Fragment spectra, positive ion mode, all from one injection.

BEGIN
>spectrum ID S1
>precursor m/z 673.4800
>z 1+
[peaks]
- {575.5011, 1.00} = C37H67O4+ loss of H3PO4
- {576.5058, 0.34}
- {573.4867, 0.34} = C37H65O4+ loss of H5O4P
- {109.1017, 0.25} = C8H13+
- {155.0100, 0.24} = C3H8O5P+
- {313.2738, 0.20} = C19H37O3+
- {263.2373, 0.18} = C18H31O+
- {239.2364, 0.17} = C16H31O+
- {337.2720, 0.13} = C21H37O3+
- {574.4931, 0.12} = C37H66O4+•
- {123.1158, 0.12} = C9H15+
- {261.2209, 0.12} = C18H29O+
- {175.1475, 0.11} = C13H19+
- {95.0866, 0.10}
END
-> Likely formula C37H69O8P ([M+H]+, ion C37H70O8P+). Likely class: Glycerophospholipids. Confidence 0.94. Retention time: 8.8 min.

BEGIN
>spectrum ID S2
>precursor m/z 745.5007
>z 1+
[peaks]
- {573.4889, 1.00} = C37H65O4+ loss of C3H9O6P
- {574.4901, 0.46}
- {575.4977, 0.21}
- {601.5186, 0.19} = C39H69O4+ loss of CH5O6P
- {263.2363, 0.18} = C18H31O+
- {184.0743, 0.14}
- {311.2595, 0.11}
- {121.1027, 0.11}
- {337.2733, 0.11} = C21H37O3+
- {602.5180, 0.10}
- {97.0986, 0.08}
- {163.1485, 0.07} = C12H19+
- {245.2247, 0.07}
- {109.1008, 0.07} = C8H13+
END
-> Likely formula C40H73O10P ([M+H]+, ion C40H74O10P+). Confidence 0.98. Retention time: 8.5 min.

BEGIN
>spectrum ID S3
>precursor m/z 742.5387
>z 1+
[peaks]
- {573.4875, 1.00} = C37H65O4+ loss of C4H12NO4P
- {574.4910, 0.21}
- {601.5195, 0.16} = C39H69O4+ loss of C2H8NO4P
- {337.2739, 0.12} = C21H37O3+
- {263.2366, 0.11} = C18H31O+
- {311.2551, 0.11}
- {602.5223, 0.08}
- {109.0999, 0.06}
- {95.0862, 0.06} = C7H11+
- {184.0728, 0.05} = C5H15NO4P+
- {123.1178, 0.05}
- {599.5017, 0.05} = C39H67O4+ loss of C2H10NO4P
- {308.2963, 0.04}
- {149.1333, 0.04} = C11H17+
END
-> Composition C41H77NO8P+; not identified further. Likely class: Glycerophospholipids. Confidence 0.98. Retention time: 8.0 min.

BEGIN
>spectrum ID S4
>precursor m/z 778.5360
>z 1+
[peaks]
- {184.0727, 1.00} = C5H15NO4P+
- {146.9822, 0.23}
- {595.4676, 0.19} = C32H68O7P+ loss of C12H9NO
- {778.5331, 0.11} = C44H77NO8P+ (precursor)
- {719.4631, 0.10} = C41H68O8P+ loss of C3H9N
- {596.4695, 0.08}
- {573.4896, 0.07}
- {720.4650, 0.05}
- {574.4887, 0.03}
- {185.0788, 0.03}
END
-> Lipid PC 36:6 (C44H76NO8P, [M+H]+); chains and positions are not fixed. Confidence 0.99. Retention time: 7.8 min.

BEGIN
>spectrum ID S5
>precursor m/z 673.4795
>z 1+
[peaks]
- {575.5010, 1.00} = C37H67O4+ loss of H3PO4
- {576.5049, 0.47}
- {313.2745, 0.38} = C19H37O3+
- {573.4888, 0.32} = C37H65O4+ loss of H5O4P
- {261.2194, 0.29}
- {239.2353, 0.24}
- {574.4893, 0.21}
- {263.2357, 0.20} = C18H31O+
- {155.0097, 0.16} = C3H8O5P+
- {95.0852, 0.15} = C7H11+
- {109.1002, 0.13} = C8H13+
- {337.2737, 0.13} = C21H37O3+
- {534.9722, 0.13}
- {133.1015, 0.11} = C10H13+
END
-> Likely formula C37H69O8P ([M+H]+, ion C37H70O8P+). Likely class: Glycerophospholipids. Confidence 0.98. Retention time: 8.3 min.

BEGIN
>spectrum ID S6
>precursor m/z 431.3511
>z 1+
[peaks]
- {167.0697, 1.00} = C9H11O3+
- {151.0753, 0.36} = C9H11O2+
- {165.0543, 0.28} = C9H9O3+
- {193.0838, 0.22}
- {165.0901, 0.21} = C10H13O2+
- {207.1015, 0.19} = C12H15O3+
- {189.0903, 0.15} = C12H13O2+
- {203.1062, 0.14} = C13H15O2+
- {137.0603, 0.12} = C8H9O2+
- {179.0697, 0.11} = C10H11O3+
- {179.1067, 0.09} = C11H15O2+
- {161.0608, 0.09}
- {168.0753, 0.09}
- {177.0912, 0.08} = C11H13O2+
END
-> Best ion formula, uncertain: C28H47O3+. Confidence 0.72. Retention time: 9.1 min.

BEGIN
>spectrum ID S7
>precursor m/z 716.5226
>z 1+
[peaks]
- {575.5032, 1.00} = C37H67O4+ loss of C2H8NO4P
- {576.5071, 0.48}
- {239.2354, 0.14}
- {577.5081, 0.12}
- {573.4812, 0.11}
- {601.5208, 0.10}
- {313.2719, 0.10} = C19H37O3+
- {121.1008, 0.10} = C9H13+
- {306.2755, 0.10}
- {263.2366, 0.08} = C18H31O+
- {123.1178, 0.08}
- {337.2777, 0.07}
- {137.1332, 0.07} = C10H17+
- {109.1008, 0.06} = C8H13+
END
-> phosphatidylethanolamine; PE 34:2; C39H74NO8P; [M+H]+. Retention time: 8.5 min.

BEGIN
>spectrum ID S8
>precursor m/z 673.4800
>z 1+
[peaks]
- {575.5031, 1.00} = C37H67O4+ loss of H3PO4
- {576.5048, 0.46}
- {573.4849, 0.39} = C37H65O4+ loss of H5O4P
- {263.2389, 0.22}
- {95.0862, 0.20} = C7H11+
- {574.4935, 0.20} = C37H66O4+•
- {261.2180, 0.18}
- {239.2332, 0.17}
- {313.2732, 0.15} = C19H37O3+
- {337.2743, 0.15} = C21H37O3+
- {135.1145, 0.14}
- {123.1159, 0.13} = C9H15+
- {137.1346, 0.11}
- {163.1482, 0.10} = C12H19+
END
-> Likely formula C37H69O8P ([M+H]+, ion C37H70O8P+). Confidence 0.93. Retention time: 8.8 min.

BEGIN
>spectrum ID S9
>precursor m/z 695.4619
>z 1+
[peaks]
- {575.5029, 1.00} = C35H68NaO4+ loss of C2HO4P
- {597.4849, 0.85} = C37H66NaO4+ loss of H3PO4
- {595.4649, 0.46}
- {693.1114, 0.40}
- {573.4890, 0.36}
- {120.9651, 0.36}
- {576.5072, 0.34}
- {598.4894, 0.33}
- {599.4993, 0.32} = C37H68NaO4+ loss of HO4P
- {596.4750, 0.30}
- {601.5193, 0.28}
- {263.2361, 0.28} = C18H31O+
- {695.4580, 0.25} = C37H69NaO8P+ (precursor)
- {135.1186, 0.22}
END
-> Likely formula C37H69O8P ([M+Na]+, ion C37H69NaO8P+). Confidence 0.94. Retention time: 8.5 min.

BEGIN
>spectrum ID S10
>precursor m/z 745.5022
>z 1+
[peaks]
- {573.4861, 1.00} = C37H65O4+ loss of C3H9O6P
- {575.5030, 0.57} = C37H67O4+ loss of C3H7O6P
- {574.4928, 0.37} = C37H66O4+•
- {601.5242, 0.19}
- {263.2370, 0.16} = C18H31O+
- {151.0769, 0.16}
- {602.5175, 0.15}
- {184.0738, 0.13} = C9H12O4+•
- {123.1161, 0.12} = C9H15+
- {337.2702, 0.11}
- {149.1317, 0.10} = C11H17+
- {313.2748, 0.09} = C19H37O3+
- {161.1303, 0.09}
- {175.1476, 0.09} = C13H19+
END
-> Likely formula C40H73O10P ([M+H]+, ion C40H74O10P+). Likely class: Glycerophospholipids. Confidence 0.96. Retention time: 8.7 min.

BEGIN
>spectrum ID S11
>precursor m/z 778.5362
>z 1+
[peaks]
- {184.0731, 1.00} = C5H15NO4P+
- {146.9811, 0.14}
- {595.4691, 0.11}
- {719.4659, 0.07} = C41H68O8P+ loss of C3H9N
- {573.4865, 0.06} = C37H65O4+
- {778.5366, 0.06} = C44H77NO8P+ (precursor)
- {596.4720, 0.05}
- {185.0750, 0.05}
- {720.4497, 0.02}
END
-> Lipid PC 36:6 (C44H76NO8P, [M+H]+); chains and positions are not fixed. Confidence 0.98. Retention time: 7.8 min.

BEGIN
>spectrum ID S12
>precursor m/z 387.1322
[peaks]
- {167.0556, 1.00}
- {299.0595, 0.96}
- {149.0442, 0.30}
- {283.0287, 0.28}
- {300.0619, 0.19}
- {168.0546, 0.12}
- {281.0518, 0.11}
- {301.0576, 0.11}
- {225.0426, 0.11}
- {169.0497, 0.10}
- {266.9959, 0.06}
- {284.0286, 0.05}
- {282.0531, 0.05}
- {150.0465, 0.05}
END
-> Unknown. Retention time: 7.9 min.

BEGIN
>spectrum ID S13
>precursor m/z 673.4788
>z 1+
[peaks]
- {575.5015, 1.00} = C37H67O4+ loss of H3PO4
- {576.5065, 0.33}
- {573.4876, 0.31} = C37H65O4+ loss of H5O4P
- {313.2729, 0.25} = C19H37O3+
- {239.2339, 0.24}
- {261.2220, 0.21} = C18H29O+
- {574.4923, 0.19} = C37H66O4+•
- {263.2361, 0.17} = C18H31O+
- {534.9733, 0.14}
- {123.1162, 0.12} = C9H15+
- {155.0089, 0.12}
- {109.1023, 0.11}
- {245.2273, 0.11} = C18H29+
- {95.0858, 0.11} = C7H11+
END
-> Likely formula C37H69O8P ([M+H]+, ion C37H70O8P+). Likely class: Glycerophospholipids. Confidence 0.93. Retention time: 8.3 min.

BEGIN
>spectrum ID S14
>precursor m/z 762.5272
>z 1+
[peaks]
- {573.4866, 1.00} = C37H65O4+ loss of C3H12NO6P
- {195.0032, 0.53}
- {574.4937, 0.34} = C33H69NO4P+ loss of C7H8O6
- {184.0732, 0.33} = C5H15NO4P+
- {575.4944, 0.27}
- {239.2336, 0.13}
- {313.2759, 0.10} = C22H35N+•
- {123.1182, 0.07}
- {591.5255, 0.06}
- {135.1214, 0.06}
- {261.2210, 0.05} = C18H29O+
- {109.1033, 0.05}
- {595.4610, 0.05}
- {133.0988, 0.05}
END
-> Composition C40H77NO10P+; not identified further. Likely class: Glycerophospholipids. Confidence 0.99. Retention time: 7.5 min.

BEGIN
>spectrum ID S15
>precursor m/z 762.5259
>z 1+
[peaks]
- {573.4856, 1.00} = C37H65O4+ loss of C3H12NO6P
- {574.4901, 0.48}
- {195.0033, 0.43}
- {575.5032, 0.21} = C37H67O4+ loss of C3H10NO6P
- {313.2716, 0.20}
- {184.0725, 0.18}
- {261.2252, 0.11}
- {239.2391, 0.11}
- {263.2364, 0.10} = C18H31O+
- {109.1000, 0.08}
- {595.4672, 0.07} = C32H68O7P+ loss of C8H9NO3
- {591.5264, 0.07}
- {335.2604, 0.05}
- {95.0892, 0.05}
END
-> Level 3: PG 34:3 | C40H73O10P | [M+NH4]+. Only the total of carbons and double bonds is known. Retention time: 7.5 min.

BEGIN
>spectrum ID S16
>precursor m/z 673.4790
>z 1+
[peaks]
- {575.5008, 1.00} = C37H67O4+ loss of H3PO4
- {573.4875, 0.38} = C37H65O4+ loss of H5O4P
- {313.2741, 0.27} = C19H37O3+
- {576.5051, 0.27}
- {239.2350, 0.22}
- {263.2358, 0.19} = C18H31O+
- {155.0104, 0.18} = C3H8O5P+
- {574.4931, 0.15}
- {261.2213, 0.13} = C18H29O+
- {109.1018, 0.09} = C8H13+
- {95.0854, 0.09} = C7H11+
- {317.2485, 0.08} = C21H33O2+
- {135.1164, 0.08} = C10H15+
- {240.2396, 0.07}
END
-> Lipid PA 34:2 (C37H69O8P, [M+H]+); chains and positions are not fixed. Confidence 0.95. Retention time: 8.3 min.

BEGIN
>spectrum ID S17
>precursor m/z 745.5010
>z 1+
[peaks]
- {573.4882, 1.00} = C37H65O4+ loss of C3H9O6P
- {574.4910, 0.40}
- {263.2373, 0.13} = C18H31O+
- {575.4985, 0.09}
- {337.2722, 0.08} = C21H37O3+
- {109.1002, 0.08} = C8H13+
- {95.0864, 0.07} = C7H11+
- {311.2578, 0.07} = C19H35O3+
- {161.1308, 0.04}
- {123.1165, 0.03}
- {121.1029, 0.03}
- {149.1324, 0.03}
- {313.2735, 0.03}
- {147.1162, 0.03}
END
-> Likely formula C40H73O10P ([M+H]+, ion C40H74O10P+). Likely class: Glycerophospholipids. Confidence 0.98. Retention time: 7.8 min.

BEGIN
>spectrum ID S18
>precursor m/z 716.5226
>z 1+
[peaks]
- {575.5018, 1.00} = C37H67O4+ loss of C2H8NO4P
- {576.5037, 0.33}
- {573.4877, 0.14} = C37H65O4+ loss of C2H10NO4P
- {239.2367, 0.12} = C16H31O+
- {263.2355, 0.10} = C18H31O+
- {313.2744, 0.08} = C19H37O3+
- {577.5128, 0.08}
- {95.0869, 0.07}
- {121.1027, 0.07}
- {306.2789, 0.06} = C20H36NO+
- {109.1033, 0.06}
- {337.2722, 0.06} = C21H37O3+
- {282.2777, 0.05} = C18H36NO+
- {151.1446, 0.03}
END
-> PE 34:2, C39H74NO8P, [M+H]+; phosphatidylethanolamine by its class-specific fragments. Retention time: 7.9 min.

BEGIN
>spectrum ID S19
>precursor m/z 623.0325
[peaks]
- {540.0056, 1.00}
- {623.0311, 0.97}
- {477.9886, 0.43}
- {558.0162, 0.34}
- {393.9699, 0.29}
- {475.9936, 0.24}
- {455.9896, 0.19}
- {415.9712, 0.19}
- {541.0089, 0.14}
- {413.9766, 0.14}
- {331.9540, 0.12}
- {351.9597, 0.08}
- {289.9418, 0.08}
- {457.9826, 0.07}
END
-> No annotation. Retention time: 8.9 min.

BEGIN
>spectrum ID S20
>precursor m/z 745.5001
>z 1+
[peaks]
- {573.4875, 1.00} = C37H65O4+ loss of C3H9O6P
- {574.4944, 0.35} = C37H66O4+•
- {575.4980, 0.24}
- {263.2361, 0.19} = C18H31O+
- {184.0727, 0.17} = C9H12O4+•
- {601.5185, 0.13} = C39H69O4+ loss of CH5O6P
- {602.5179, 0.12}
- {95.0855, 0.12} = C7H11+
- {337.2744, 0.10} = C21H37O3+
- {109.1008, 0.10} = C8H13+
- {311.2586, 0.10} = C19H35O3+
- {121.0997, 0.09}
- {313.2726, 0.08} = C19H37O3+
- {163.1480, 0.07} = C12H19+
END
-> Likely formula C40H73O10P ([M+H]+, ion C40H74O10P+). Likely class: Glycerophospholipids. Confidence 0.97. Retention time: 8.5 min.

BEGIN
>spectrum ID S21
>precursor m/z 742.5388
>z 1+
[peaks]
- {573.4871, 1.00} = C37H65O4+ loss of C4H12NO4P
- {601.5159, 0.24} = C39H69O4+ loss of C2H8NO4P
- {574.4885, 0.17}
- {263.2365, 0.15} = C18H31O+
- {337.2739, 0.13} = C21H37O3+
- {602.5240, 0.11} = C35H73NO4P+ loss of C6H4O4
- {311.2621, 0.06}
- {308.2947, 0.05} = C20H38NO+
- {147.1156, 0.04}
- {123.1177, 0.04}
- {265.2503, 0.04}
- {184.0708, 0.04}
- {245.2265, 0.04} = C18H29+
- {97.1011, 0.04} = C7H13+
END
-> Likely formula C41H76NO8P ([M+H]+, ion C41H77NO8P+). Likely class: Glycerophospholipids. Confidence 0.91. Retention time: 8.1 min.
Structure candidates for C41H76NO8P [M+H]+, most likely first: CCCCCC=CCC=CCCCCCCCC(=O)OCC(COP(=O)(O)OCCN(C)C)OC(=O)CCCCCCCC=CCCCCCC, p=9%; not listed, p=91%

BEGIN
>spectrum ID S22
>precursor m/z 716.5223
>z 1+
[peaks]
- {575.5038, 1.00} = C37H67O4+ loss of C2H8NO4P
- {576.5067, 0.35}
- {263.2378, 0.12} = C18H31O+
- {573.4859, 0.11} = C37H65O4+ loss of C2H10NO4P
- {239.2347, 0.10}
- {306.2782, 0.10} = C20H36NO+
- {135.1160, 0.09} = C10H15+
- {577.5126, 0.08}
- {95.0865, 0.08}
- {621.4830, 0.06} = C34H70O7P+ loss of C5H5NO
- {123.1158, 0.05} = C9H15+
- {574.4926, 0.05} = C33H69NO4P+ loss of C6H6O4
- {184.0718, 0.05}
- {461.2035, 0.05}
END
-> Composition C39H75NO8P+; not identified further. Likely class: Glycerophospholipids. Confidence 1.00. Retention time: 8.5 min.

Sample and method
Mass spectrometer: maXis
Sample metadata: run type: blank; method: C18 reversed phase LC, maXis Q-TOF, ESI positive
Data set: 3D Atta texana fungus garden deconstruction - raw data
